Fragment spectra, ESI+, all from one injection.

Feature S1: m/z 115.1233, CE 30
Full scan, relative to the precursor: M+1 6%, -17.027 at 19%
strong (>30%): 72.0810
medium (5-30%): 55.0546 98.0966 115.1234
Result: Likely formula C6H14N2 ([M+H]+, ion C6H15N2+). Retention 7.7 min.
Chance of each structure for C6H14N2 [M+H]+: 2,4,5-trimethylimidazolidine, CC1NC(C)C(C)N1, p=4% | 2-methyl-1,3-diazepane, CC1NCCCCN1, p=4% | N'-ethenylbutane-1,4-diamine, C=CNCCCCN, p=4% | 2-(aziridin-1-yl)-2-methylpropan-1-amine, CC(C)(CN)N1CC1, p=3% | none of these, p=85%
Peak formulas, by exact mass: 55.0546 = C4H7+ (loss of C2H8N2) | 72.0810 = C4H10N+ (loss of C2H5N) | 98.0966 = C6H12N+ (loss of NH3) | 115.1234 = precursor

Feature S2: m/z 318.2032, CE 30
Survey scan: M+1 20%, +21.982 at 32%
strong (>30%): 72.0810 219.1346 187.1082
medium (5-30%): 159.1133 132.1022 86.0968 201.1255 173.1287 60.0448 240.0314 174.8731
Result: Likely formula C14H27N3O5 ([M+H]+, ion C14H28N3O5+). Likely class: Polypeptides. Retention 7.7 min.
Chance of each structure for C14H27N3O5 [M+H]+: Val-Ser-Leu, CC(C)CC(NC(=O)C(CO)NC(=O)C(N)C(C)C)C(=O)O, p=30% | Val-Ser-Ile, CCC(C)C(NC(=O)C(CO)NC(=O)C(N)C(C)C)C(=O)O, p=9% | none of these, p=61%
Peak formulas, by exact mass: 60.0448 = C2H6NO+ | 72.0810 = C4H10N+ | 86.0968 = C5H12N+ | 132.1022 = C6H14NO2+ (loss of C8H14N2O3) | 159.1133 = C7H15N2O2+ (loss of C7H13NO3) | 173.1287 = C8H17N2O2+ (loss of C6H11NO3) | 187.1082 = C8H15N2O3+ (loss of C6H13NO2) | 219.1346 = C9H19N2O4+ (loss of C5H9NO)

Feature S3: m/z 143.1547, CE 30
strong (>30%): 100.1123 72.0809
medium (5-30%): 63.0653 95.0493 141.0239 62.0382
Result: Ion formula C8H19N2+; adduct and structure open. Retention 7.8 min.
Peak formulas, by exact mass: 72.0809 = C4H10N+ (loss of C4H9N) | 100.1123 = C6H14N+ (loss of C2H5N)

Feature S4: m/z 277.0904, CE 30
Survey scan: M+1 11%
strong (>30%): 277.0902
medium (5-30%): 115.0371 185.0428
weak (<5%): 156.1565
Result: Likely formula C9H18O8 ([M+Na]+, ion C9H18NaO8+). Likely class: Glycerolipids. Retention 7.8 min.
Chance of each structure for C9H18O8 [M+Na]+: OCC(O)COC1OC(CO)C(O)C(O)C1O, p=43% | 2-(alpha-galactosyl)glycerol, OCC(CO)OC1OC(CO)C(O)C(O)C1O, p=29% | none of these, p=28%
Peak formulas, by exact mass: 115.0371 = C3H8NaO3+ (loss of C6H10O5) | 185.0428 = C6H10NaO5+ (loss of C3H8O3) | 277.0902 = precursor

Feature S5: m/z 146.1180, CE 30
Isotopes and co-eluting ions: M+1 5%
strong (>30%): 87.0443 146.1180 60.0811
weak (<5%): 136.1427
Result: Ion formula C7H16NO2+; adduct and structure open. Retention 7.8 min.
Peak formulas, by exact mass: 60.0811 = C3H10N+ (loss of C4H6O2) | 87.0443 = C4H7O2+ (loss of C3H9N) | 146.1180 = precursor

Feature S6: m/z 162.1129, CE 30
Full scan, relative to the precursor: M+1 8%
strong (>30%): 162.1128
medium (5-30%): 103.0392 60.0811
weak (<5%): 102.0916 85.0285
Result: Ion formula C7H16NO3+; adduct and structure open. Retention 7.9 min.
Peak formulas, by exact mass: 60.0811 = C3H10N+ (loss of C4H6O3) | 85.0285 = C4H5O2+ (loss of C3H11NO) | 102.0916 = C5H12NO+ (loss of C2H4O2) | 103.0392 = C4H7O3+ (loss of C3H9N) | 162.1128 = precursor

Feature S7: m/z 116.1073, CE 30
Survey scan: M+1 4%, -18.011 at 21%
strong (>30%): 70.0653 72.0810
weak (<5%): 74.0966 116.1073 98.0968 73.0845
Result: Ion formula C6H14NO+; adduct and structure open. Retention 7.9 min.
Peak formulas, by exact mass: 70.0653 = C4H8N+ (loss of C2H6O) | 72.0810 = C4H10N+ (loss of C2H4O) | 116.1073 = precursor

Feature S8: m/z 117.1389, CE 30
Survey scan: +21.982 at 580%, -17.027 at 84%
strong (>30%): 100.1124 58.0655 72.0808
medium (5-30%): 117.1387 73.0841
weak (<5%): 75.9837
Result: Likely formula C6H16N2 ([M+H]+, ion C6H17N2+). Likely class: Organonitrogen compounds. Retention 8.0 min.
Peak formulas, by exact mass: 58.0655 = C3H8N+ (loss of C3H9N) | 72.0808 = C4H10N+ (loss of C2H7N) | 100.1124 = C6H14N+ (loss of NH3) | 117.1387 = precursor

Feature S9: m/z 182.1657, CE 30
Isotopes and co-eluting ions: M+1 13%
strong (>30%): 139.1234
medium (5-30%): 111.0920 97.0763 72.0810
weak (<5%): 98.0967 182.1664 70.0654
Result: Likely formula C10H19N3 ([M+H]+, ion C10H20N3+). Retention 8.0 min.
Peak formulas, by exact mass: 72.0810 = C4H10N+ (loss of C6H10N2) | 97.0763 = C5H9N2+ (loss of C5H11N) | 98.0967 = C6H12N+ (loss of C4H8N2) | 111.0920 = C6H11N2+ (loss of C4H9N) | 139.1234 = C8H15N2+ (loss of C2H5N) | 182.1664 = precursor

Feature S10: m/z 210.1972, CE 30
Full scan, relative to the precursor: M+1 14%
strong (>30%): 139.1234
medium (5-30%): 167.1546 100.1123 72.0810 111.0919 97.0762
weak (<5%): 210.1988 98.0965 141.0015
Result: Ion formula C12H24N3+; adduct and structure open. Retention 8.0 min.
Peak formulas, by exact mass: 72.0810 = C4H10N+ (loss of C8H14N2) | 97.0762 = C5H9N2+ (loss of C7H15N) | 100.1123 = C6H14N+ (loss of C6H10N2) | 111.0919 = C6H11N2+ (loss of C6H13N) | 139.1234 = C8H15N2+ (loss of C4H9N) | 167.1546 = C10H19N2+ (loss of C2H5N) | 210.1988 = precursor

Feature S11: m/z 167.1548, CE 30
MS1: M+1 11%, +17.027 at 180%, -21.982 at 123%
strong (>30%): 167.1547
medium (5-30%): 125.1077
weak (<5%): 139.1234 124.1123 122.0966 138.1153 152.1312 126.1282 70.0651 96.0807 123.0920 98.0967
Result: Ion formula C10H19N2+; adduct and structure open. Retention 8.0 min.
Peak formulas, by exact mass: 70.0651 = C4H8N+ (loss of C6H11N) | 122.0966 = C8H12N+ (loss of C2H7N) | 124.1123 = C8H14N+ (loss of C2H5N) | 125.1077 = C7H13N2+ (loss of C3H6) | 126.1282 = C8H16N+ (loss of C2H3N) | 139.1234 = C8H15N2+ (loss of C2H4) | 167.1547 = precursor

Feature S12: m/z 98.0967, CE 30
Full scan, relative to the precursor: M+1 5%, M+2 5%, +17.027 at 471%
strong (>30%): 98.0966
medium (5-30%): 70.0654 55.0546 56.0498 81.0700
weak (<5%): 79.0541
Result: Ion formula C6H12N+; adduct and structure open. Retention 8.0 min.
Peak formulas, by exact mass: 55.0546 = C4H7+ (loss of C2H5N) | 56.0498 = C3H6N+ (loss of C3H6) | 70.0654 = C4H8N+ (loss of C2H4) | 81.0700 = C6H9+ (loss of NH3) | 98.0966 = precursor

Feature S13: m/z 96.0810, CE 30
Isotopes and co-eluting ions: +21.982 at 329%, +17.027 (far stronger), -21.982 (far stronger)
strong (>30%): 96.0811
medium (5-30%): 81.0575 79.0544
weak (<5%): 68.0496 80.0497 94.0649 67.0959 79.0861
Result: Ion formula C6H10N+; adduct and structure open. Retention 8.0 min.
Peak formulas, by exact mass: 68.0496 = C4H6N+ (loss of C2H4) | 79.0544 = C6H7+ (loss of NH3) | 80.0497 = C5H6N+ (loss of CH4) | 96.0811 = precursor

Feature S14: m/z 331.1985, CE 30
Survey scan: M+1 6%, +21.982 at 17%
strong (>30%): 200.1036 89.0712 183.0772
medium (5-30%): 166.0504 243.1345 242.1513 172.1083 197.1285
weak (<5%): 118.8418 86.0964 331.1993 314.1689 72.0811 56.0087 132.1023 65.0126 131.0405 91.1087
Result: Likely formula C14H26N4O5 ([M+H]+, ion C14H27N4O5+). Likely class: Polypeptides. Retention 8.0 min.
Peak formulas, by exact mass: 89.0712 = C3H9N2O+ | 166.0504 = C8H8NO3+ (loss of C6H19N3O2) | 172.1083 = C7H14N3O2+ (loss of C7H13NO3) | 183.0772 = C8H11N2O3+ (loss of C6H16N2O2) | 197.1285 = C10H17N2O2+ (loss of C4H10N2O3) | 200.1036 = C8H14N3O3+ (loss of C6H13NO2) | 242.1513 = C11H20N3O3+ (loss of C3H7NO2) | 243.1345 = C11H19N2O4+ (loss of C3H8N2O) | 331.1993 = precursor

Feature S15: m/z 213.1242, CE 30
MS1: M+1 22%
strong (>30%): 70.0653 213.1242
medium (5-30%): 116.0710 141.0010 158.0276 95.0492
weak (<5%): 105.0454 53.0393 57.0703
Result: Likely formula C10H16N2O3 ([M+H]+, ion C10H17N2O3+). Likely class: Carboxylic acids and derivatives. Retention 8.0 min.
Chance of each structure for C10H16N2O3 [M+H]+: Pro-Pro, O=C(O)C1CCCN1C(=O)C1CCCN1, p=48% | none of these, p=52%
Peak formulas, by exact mass: 70.0653 = C4H8N+ (loss of C6H9NO3) | 95.0492 = C6H7O+ (loss of C4H10N2O2) | 116.0710 = C5H10NO2+ (loss of C5H7NO) | 213.1242 = precursor

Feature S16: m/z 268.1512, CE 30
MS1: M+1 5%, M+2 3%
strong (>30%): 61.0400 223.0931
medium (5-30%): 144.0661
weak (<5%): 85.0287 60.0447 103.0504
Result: Formula only (level 4): C9H21N3O6, [M+H]+. Retention 8.1 min.
Peak formulas, by exact mass: 60.0447 = C2H6NO+ | 85.0287 = C4H5O2+ (loss of C5H17N3O4) | 144.0661 = C6H10NO3+ (loss of C3H12N2O3) | 223.0931 = C7H15N2O6+ (loss of C2H7N)

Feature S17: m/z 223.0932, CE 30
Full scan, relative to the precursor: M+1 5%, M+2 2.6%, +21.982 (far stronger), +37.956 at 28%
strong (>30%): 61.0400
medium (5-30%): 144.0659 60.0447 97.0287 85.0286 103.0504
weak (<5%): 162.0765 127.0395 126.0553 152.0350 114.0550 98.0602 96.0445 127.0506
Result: Likely formula C7H14N2O6 ([M+H]+, ion C7H15N2O6+). Likely class: Organooxygen compounds. Retention 8.1 min.
Chance of each structure for C7H14N2O6 [M+H]+: NC(=O)NC1OC(CO)C(O)C(O)C1O, p=50% | NC(=O)NC1OC(C(O)CO)C(O)C1O (in silico), p=4% | none of these, p=46%
Peak formulas, by exact mass: 60.0447 = C2H6NO+ (loss of C5H9NO5) | 85.0286 = C4H5O2+ (loss of C3H10N2O4) | 97.0287 = C5H5O2+ (loss of C2H10N2O4) | 103.0504 = C3H7N2O2+ (loss of C4H8O4) | 127.0395 = C6H7O3+ (loss of CH8N2O3) | 144.0659 = C6H10NO3+ (loss of CH5NO3) | 162.0765 = C6H12NO4+ (loss of CH3NO2)

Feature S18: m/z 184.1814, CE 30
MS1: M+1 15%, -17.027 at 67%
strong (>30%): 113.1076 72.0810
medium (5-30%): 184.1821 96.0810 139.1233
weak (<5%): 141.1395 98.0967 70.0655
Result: Ion formula C10H22N3+; adduct and structure open. Retention 8.1 min.
Peak formulas, by exact mass: 72.0810 = C4H10N+ (loss of C6H12N2) | 96.0810 = C6H10N+ (loss of C4H12N2) | 113.1076 = C6H13N2+ (loss of C4H9N) | 139.1233 = C8H15N2+ (loss of C2H7N) | 184.1821 = precursor

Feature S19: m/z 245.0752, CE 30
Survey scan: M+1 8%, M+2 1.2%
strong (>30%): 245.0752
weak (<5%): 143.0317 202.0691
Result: Ion formula C7H14N2NaO6+; adduct and structure open. Retention 8.1 min.
Chance of each structure for C7H14N2O6 [M+Na]+: Antibiotic SF 1933, NC(=O)NC(C=O)C(O)C(O)C(O)CO, p=13% | [(2S,3R,4R,5R)-2,3,4,5,6-pentahydroxyhexylidene]urea, NC(=O)N=CC(O)C(O)C(O)C(O)CO, p=4% | none of these, p=83%
Peak formulas, by exact mass: 143.0317 = C4H8NaO4+ (loss of C3H6N2O2) | 202.0691 = C6H13NNaO5+ (loss of HNCO) | 245.0752 = precursor

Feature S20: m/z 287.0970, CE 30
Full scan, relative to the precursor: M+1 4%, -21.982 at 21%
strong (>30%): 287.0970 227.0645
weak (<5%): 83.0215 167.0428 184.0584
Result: Likely formula C8H16N4O6 ([M+Na]+, ion C8H16N4NaO6+). Retention 8.2 min.
Chance of each structure for C8H16N4O6 [M+Na]+: NC(=O)NC1OC(CO)C(O)C(O)C1NC(N)=O (in silico), p=11% | CN(N=O)C(=O)NC1OC(CO)C(O)C(O)C1N (in silico), p=5% | none of these, p=84%
Peak formulas, by exact mass: 227.0645 = C7H12N2NaO5+ (loss of CH4N2O) | 287.0970 = precursor

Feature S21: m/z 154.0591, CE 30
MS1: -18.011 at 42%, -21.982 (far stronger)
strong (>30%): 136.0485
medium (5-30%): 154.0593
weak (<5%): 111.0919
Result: Ion formula C4H9N3NaO2+; adduct and structure open. Retention 8.2 min.
Chance of each structure for C4H9N3O2 [M+Na]+: Creatine, CN(CC(=O)O)C(=N)N, p=16% | none of these, p=84%
Peak formulas, by exact mass: 136.0485 = C4H7N3NaO+ (loss of H2O) | 154.0593 = precursor

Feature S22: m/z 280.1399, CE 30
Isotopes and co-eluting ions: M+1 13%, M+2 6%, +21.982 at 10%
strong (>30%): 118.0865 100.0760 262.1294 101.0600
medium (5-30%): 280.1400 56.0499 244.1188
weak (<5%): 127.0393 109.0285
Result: Likely formula C11H21NO7 ([M+H]+, ion C11H22NO7+). Retention 8.2 min.
Chance of each structure for C11H21NO7 [M+H]+: NCCCCC(=O)OCC1OC(O)C(O)C(O)C1O (in silico), p=7% | NCCCCC(=O)OC1OC(CO)C(O)C(O)C1O (in silico), p=3% | NCCCCC(=O)OC1C(O)OC(CO)C(O)C1O (in silico), p=3% | none of these, p=87%
Peak formulas, by exact mass: 56.0499 = C3H6N+ | 100.0760 = C5H10NO+ (loss of C6H12O6) | 101.0600 = C5H9O2+ (loss of C6H13NO5) | 118.0865 = C5H12NO2+ (loss of C6H10O5) | 244.1188 = C11H18NO5+ (loss of 2 H2O) | 262.1294 = C11H20NO6+ (loss of H2O) | 280.1400 = precursor

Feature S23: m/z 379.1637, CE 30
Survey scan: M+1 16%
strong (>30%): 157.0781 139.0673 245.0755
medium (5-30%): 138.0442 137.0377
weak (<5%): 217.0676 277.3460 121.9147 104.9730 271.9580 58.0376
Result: Unassigned. Retention 8.2 min.

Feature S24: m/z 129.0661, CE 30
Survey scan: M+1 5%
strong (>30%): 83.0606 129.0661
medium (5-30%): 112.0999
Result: Likely formula C5H8N2O2 ([M+H]+, ion C5H9N2O2+). Likely class: Carboxylic acids and derivatives. Retention 8.3 min.
Chance of each structure for C5H8N2O2 [M+H]+: 3-methyl-4,5-dihydro-1H-pyrazole-5-carboxylic acid, CC1=NNC(C(=O)O)C1, p=10% | 2-Amino-4-cyanobutanoic acid, N#CCCC(N)C(=O)O, p=6% | 2-methyl-4,5-dihydro-1H-imidazole-5-carboxylic acid, CC1=NCC(C(=O)O)N1, p=5% | 1,4,5,6-tetrahydropyridazine-6-carboxylic acid, O=C(O)C1CCC=NN1, p=4% | none of these, p=75%
Peak formulas, by exact mass: 83.0606 = C4H7N2+ (loss of CH2O2) | 129.0661 = precursor

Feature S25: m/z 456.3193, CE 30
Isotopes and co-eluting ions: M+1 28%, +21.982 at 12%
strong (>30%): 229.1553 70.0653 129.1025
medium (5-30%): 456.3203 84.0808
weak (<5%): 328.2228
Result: Ion formula C22H42N5O5+; adduct and structure open. Likely class: Carboxylic acids and derivatives. Retention 8.3 min.
Peak formulas, by exact mass: 70.0653 = C4H8N+ | 84.0808 = C5H10N+ | 129.1025 = C6H13N2O+ | 229.1553 = C11H21N2O3+ | 456.3203 = precursor

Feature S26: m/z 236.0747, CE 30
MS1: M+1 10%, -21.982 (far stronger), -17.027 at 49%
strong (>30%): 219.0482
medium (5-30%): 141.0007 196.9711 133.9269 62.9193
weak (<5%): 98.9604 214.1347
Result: Ion formula C12H14NO2S+; adduct and structure open. Retention 8.4 min.
Peak formulas, by exact mass: 141.0007 = C6H5O2S+ (loss of C6H9N) | 219.0482 = C12H11O2S+ (loss of NH3)

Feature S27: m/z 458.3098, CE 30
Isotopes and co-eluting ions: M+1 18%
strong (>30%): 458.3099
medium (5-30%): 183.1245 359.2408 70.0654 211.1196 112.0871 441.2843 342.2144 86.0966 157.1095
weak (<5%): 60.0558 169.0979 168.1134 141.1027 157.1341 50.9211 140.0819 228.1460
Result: Likely formula C20H39N7O5 ([M+H]+, ion C20H40N7O5+). Retention 8.4 min.
Peak formulas, by exact mass: 70.0654 = C4H8N+ | 86.0966 = C5H12N+ | 112.0871 = C5H10N3+ | 140.0819 = C6H10N3O+ | 141.1027 = C7H13N2O+ | 157.1095 = C6H13N4O+ | 157.1341 = C8H17N2O+ | 168.1134 = C8H14N3O+ | 169.0979 = C8H13N2O2+ | 183.1245 = C8H15N4O+ | 211.1196 = C9H15N4O2+ | 228.1460 = C9H18N5O2+ | 342.2144 = C15H28N5O4+ (loss of C5H12N2O) | 359.2408 = C15H31N6O4+ (loss of C5H9NO) | 441.2843 = C20H37N6O5+ (loss of NH3) | 458.3099 = precursor

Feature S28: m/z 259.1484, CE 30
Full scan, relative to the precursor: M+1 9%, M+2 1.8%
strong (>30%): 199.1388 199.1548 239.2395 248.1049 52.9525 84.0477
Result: Unassigned. Retention 8.4 min.

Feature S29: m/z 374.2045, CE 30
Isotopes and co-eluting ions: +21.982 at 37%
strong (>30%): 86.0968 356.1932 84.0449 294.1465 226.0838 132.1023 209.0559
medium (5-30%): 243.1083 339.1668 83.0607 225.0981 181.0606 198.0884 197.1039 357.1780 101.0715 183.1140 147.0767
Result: Likely formula C15H27N5O6 ([M+H]+, ion C15H28N5O6+). Retention 8.5 min.
Peak formulas, by exact mass: 83.0607 = C4H7N2+ | 84.0449 = C4H6NO+ | 86.0968 = C5H12N+ | 101.0715 = C4H9N2O+ | 132.1023 = C6H14NO2+ | 147.0767 = C5H11N2O3+ | 181.0606 = C8H9N2O3+ (loss of C7H19N3O3) | 183.1140 = C9H15N2O2+ (loss of C6H13N3O4) | 197.1039 = C8H13N4O2+ (loss of C7H15NO4) | 198.0884 = C8H12N3O3+ (loss of C7H16N2O3) | 225.0981 = C9H13N4O3+ (loss of C6H15NO3) | 226.0838 = C11H14O5+• | 294.1465 = C14H20N3O4+ (loss of CH8N2O2) | 339.1668 = C15H23N4O5+ (loss of H2O + NH3) | 356.1932 = C15H26N5O5+ (loss of H2O) | 357.1780 = C15H25N4O6+ (loss of NH3)

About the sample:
Source: Homo sapiens
Instrument: Thermo Q Exactive Plus Orbitrap
Time: time point 2
Method: HILIC, positive mode
Material: jejunum lumen supernatant
Sample: factor: Time point 2
Title: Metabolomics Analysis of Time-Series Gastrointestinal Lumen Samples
